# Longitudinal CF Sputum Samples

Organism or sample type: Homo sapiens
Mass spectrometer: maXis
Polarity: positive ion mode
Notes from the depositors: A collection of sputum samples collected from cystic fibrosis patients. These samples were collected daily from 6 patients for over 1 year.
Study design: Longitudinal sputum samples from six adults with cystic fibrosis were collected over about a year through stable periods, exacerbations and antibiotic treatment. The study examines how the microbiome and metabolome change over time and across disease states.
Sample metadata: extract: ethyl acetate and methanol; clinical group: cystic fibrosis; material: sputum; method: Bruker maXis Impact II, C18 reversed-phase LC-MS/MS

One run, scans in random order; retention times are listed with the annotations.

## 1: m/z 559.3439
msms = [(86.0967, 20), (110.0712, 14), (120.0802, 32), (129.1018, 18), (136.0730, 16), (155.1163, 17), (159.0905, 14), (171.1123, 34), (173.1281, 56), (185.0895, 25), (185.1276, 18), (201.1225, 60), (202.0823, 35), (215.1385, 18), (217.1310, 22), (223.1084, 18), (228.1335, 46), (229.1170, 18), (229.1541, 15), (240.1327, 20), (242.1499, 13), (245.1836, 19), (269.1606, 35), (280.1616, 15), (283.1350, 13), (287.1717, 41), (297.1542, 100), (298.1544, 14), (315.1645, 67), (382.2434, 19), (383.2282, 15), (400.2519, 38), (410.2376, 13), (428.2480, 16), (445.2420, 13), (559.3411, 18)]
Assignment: Ion C25H47N6O8+, likely [M+H]+ of C25H46N6O8; structure open. Elutes at 3.8 min.
Peak formulas, by exact mass: 559.3411 precursor | 445.2420 C23H33N4O5+ | 428.2480 C19H34N5O6+ | 410.2376 C19H32N5O5+ | 383.2282 C18H31N4O5+ | 298.1544 C17H20N3O2+ | 283.1350 C7H19N6O6+ | 280.1616 C9H22N5O5+ | 269.1606 C12H21N4O3+ | 242.1499 C11H20N3O3+ | 240.1327 C9H16N6O2+• | 229.1541 C11H21N2O3+ | 229.1170 C10H17N2O4+ | 228.1335 C10H18N3O3+ | 215.1385 C10H19N2O3+ | 202.0823 C7H12N3O4+ | 201.1225 C9H17N2O3+ | 185.1276 C9H17N2O2+ | 185.0895 C6H11N5O2+• | 173.1281 C8H17N2O2+ | 171.1123 C8H15N2O2+ | 159.0905 C10H11N2+ | 129.1018 C6H13N2O+ | 120.0802 C8H10N+ | 110.0712 C5H8N3+ | 86.0967 C5H12N+

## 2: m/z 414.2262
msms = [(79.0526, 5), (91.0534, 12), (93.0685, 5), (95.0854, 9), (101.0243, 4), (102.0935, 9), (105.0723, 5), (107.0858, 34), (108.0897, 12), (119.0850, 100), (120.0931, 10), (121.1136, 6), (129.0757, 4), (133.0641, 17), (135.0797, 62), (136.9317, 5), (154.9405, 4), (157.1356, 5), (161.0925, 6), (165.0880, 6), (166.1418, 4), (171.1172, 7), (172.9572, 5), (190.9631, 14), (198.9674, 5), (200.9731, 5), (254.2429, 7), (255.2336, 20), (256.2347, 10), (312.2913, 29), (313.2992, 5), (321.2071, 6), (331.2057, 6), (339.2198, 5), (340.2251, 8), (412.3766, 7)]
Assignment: Ion formula C24H32NO5+; adduct and structure open. Elutes at 7.2 min.
Peak formulas, by exact mass: 171.1172 C13H15+ | 135.0797 C9H11O+ | 133.0641 C9H9O+ | 120.0931 C9H12+• | 119.0850 C9H11+ | 107.0858 C8H11+ | 95.0854 C7H11+ | 91.0534 C7H7+

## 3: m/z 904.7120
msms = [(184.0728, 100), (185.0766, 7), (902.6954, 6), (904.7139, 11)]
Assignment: Ion C54H99NO7P+, likely [M+H]+ of C54H98NO7P; structure open. Class: Glycerophospholipids. Elutes at 9.4 min.

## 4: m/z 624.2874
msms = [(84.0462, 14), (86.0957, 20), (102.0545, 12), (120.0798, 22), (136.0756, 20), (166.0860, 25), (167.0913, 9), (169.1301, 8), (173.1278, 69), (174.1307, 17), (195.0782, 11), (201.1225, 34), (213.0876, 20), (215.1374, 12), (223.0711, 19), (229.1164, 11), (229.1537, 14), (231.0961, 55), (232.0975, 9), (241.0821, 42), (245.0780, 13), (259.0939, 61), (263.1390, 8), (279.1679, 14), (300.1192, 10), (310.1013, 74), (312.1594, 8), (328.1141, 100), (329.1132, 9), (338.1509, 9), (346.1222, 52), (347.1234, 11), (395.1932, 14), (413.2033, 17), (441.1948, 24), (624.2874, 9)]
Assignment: Ion C28H42N5O11+, likely [M+H]+ of C28H41N5O11; structure open. Elutes at 3.9 min.
Peak formulas, by exact mass: 624.2874 precursor | 329.1132 C17H17N2O5+ | 312.1594 C19H22NO3+ | 263.1390 C14H19N2O3+ | 259.0939 C13H13N3O3+• | 245.0780 C12H11N3O3+• | 241.0821 C10H13N2O5+ | 231.0961 C9H15N2O5+ | 229.1537 C11H21N2O3+ | 229.1164 C8H15N5O3+• | 223.0711 C10H11N2O4+ | 201.1225 C9H17N2O3+ | 195.0782 C12H9N3+• | 173.1278 C8H17N2O2+ | 166.0860 C9H12NO2+ | 136.0756 C8H10NO+ | 120.0798 C8H10N+ | 102.0545 C4H8NO2+ | 86.0957 C5H12N+
Candidates for C28H41N5O11 [M+H]+, with the chance of each: CCC(C)C(NC(=O)C(CO)NC(=O)C(CCC(=O)O)NC(=O)C(N)CCC(=O)O)C(=O)NC(Cc1ccccc1)C(=O)O (in silico) 0.07 | CC(C)CC(NC(=O)C(CO)NC(=O)C(CCC(=O)O)NC(=O)C(N)CCC(=O)O)C(=O)NC(Cc1ccccc1)C(=O)O (in silico) 0.03 | not listed 0.90

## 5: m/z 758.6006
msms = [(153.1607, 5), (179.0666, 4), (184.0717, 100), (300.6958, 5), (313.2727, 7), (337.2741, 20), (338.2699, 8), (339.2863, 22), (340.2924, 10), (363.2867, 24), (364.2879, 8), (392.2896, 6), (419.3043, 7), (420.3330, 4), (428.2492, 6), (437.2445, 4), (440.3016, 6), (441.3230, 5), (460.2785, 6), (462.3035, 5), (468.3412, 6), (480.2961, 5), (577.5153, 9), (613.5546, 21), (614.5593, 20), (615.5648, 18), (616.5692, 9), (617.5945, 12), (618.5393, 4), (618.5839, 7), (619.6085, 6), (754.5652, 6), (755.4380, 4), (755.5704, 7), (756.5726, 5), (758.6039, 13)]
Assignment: Level 4: C43H85NO7P+. Elutes at 6.9 min.
Peak formulas, by exact mass: 758.6039 precursor | 613.5546 C41H73O3+ | 313.2727 C19H37O3+

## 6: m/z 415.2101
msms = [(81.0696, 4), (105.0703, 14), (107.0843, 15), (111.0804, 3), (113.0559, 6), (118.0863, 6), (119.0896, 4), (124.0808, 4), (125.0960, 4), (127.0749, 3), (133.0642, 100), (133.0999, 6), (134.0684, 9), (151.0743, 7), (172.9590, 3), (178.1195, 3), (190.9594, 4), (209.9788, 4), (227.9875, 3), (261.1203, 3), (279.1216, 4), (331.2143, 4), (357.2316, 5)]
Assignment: Ion formula C24H31O6+; adduct and structure open. Elutes at 6.7 min.
Peak formulas, by exact mass: 151.0743 C9H11O2+ | 133.0999 C10H13+ | 133.0642 C9H9O+ | 107.0843 C8H11+ | 105.0703 C8H9+

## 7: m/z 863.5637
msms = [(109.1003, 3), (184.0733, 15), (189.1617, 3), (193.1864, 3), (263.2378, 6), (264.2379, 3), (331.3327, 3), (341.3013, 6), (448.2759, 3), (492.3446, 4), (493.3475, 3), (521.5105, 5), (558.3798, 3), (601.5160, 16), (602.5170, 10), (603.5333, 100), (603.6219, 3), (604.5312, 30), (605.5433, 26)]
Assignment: Ion C45H84O13P+, likely [M+H]+ of C45H83O13P; structure open. Class: Glycerophospholipids. Elutes at 7.8 min.
Peak formulas, by exact mass: 603.5333 C39H71O4+ | 601.5160 C39H69O4+
